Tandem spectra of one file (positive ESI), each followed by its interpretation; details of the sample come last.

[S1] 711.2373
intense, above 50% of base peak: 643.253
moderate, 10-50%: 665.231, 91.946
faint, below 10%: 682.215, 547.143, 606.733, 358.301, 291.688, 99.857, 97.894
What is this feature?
Unassigned. It comes off at 9.4 min.

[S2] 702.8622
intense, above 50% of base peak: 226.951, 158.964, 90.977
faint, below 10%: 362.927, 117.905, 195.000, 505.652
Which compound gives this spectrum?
No confident match or formula. It comes off at 9.4 min.

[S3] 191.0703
intense, above 50% of base peak: 159.044 [C10H7O2+ (CH4O lost)], 191.070 [C11H11O3+ (precursor)]
moderate, 10-50%: 131.049 [C9H7O+ (C2H4O2 lost)]
faint, below 10%: 119.085 [C9H11+ (C2O3 lost)], 103.055 [C8H7+ (C3H4O3 lost)], 108.904, 95.050, 91.055, 135.080, 132.057
What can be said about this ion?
Ion formula C11H11O3+; adduct and structure open. It comes off at 9.4 min.

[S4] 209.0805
intense, above 50% of base peak: 177.055 [C10H9O3+ (CH4O lost)], 149.060 [C9H9O2+ (C2H4O2 lost)], 195.065 [C10H11O4+ (CH2 lost)]
moderate, 10-50%: 209.081 [C11H13O4+ (precursor)], 131.049 [C9H7O+ (C2H6O3 lost)], 121.065 [C8H9O+ (C3H4O3 lost)], 135.044 [C8H7O2+ (C3H6O2 lost)], 159.044 [C10H7O2+ (CH6O2 lost)]
faint, below 10%: 191.070 [C11H11O3+ (H2O lost)], 93.070 [C7H9+]
Which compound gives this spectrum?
Ion formula C11H13O4+; adduct and structure open. It comes off at 9.3 min.

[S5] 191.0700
intense, above 50% of base peak: 159.044 [C10H7O2+ (CH4O lost)], 191.070 [C11H11O3+ (precursor)]
moderate, 10-50%: 131.049 [C9H7O+ (C2H4O2 lost)]
faint, below 10%: 119.086 [C9H11+ (C2O3 lost)], 103.054 [C8H7+ (C3H4O3 lost)], 95.050 [C6H7O+ (C5H4O2 lost)], 79.055 [C6H7+], 108.905, 135.080 [C9H11O+ (C2O2 lost)], 132.057
What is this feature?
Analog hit: Sinapyl alcohol | COc1cc(C=CCO)cc(OC)c1O | [M+H-H2O]+ | delta -2.0157 | -H2. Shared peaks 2, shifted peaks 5. That gives C11H11O3+. The link is tentative. It comes off at 9.3 min.

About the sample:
Sample origin: Stachytarpheta cayennensis
Instrument: Q Exactive
Latitude and longitude as deposited: 21.62 N, 158.01 W
Material: plant
Method: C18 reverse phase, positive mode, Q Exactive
Extract: methanol-water (4:1)
Study: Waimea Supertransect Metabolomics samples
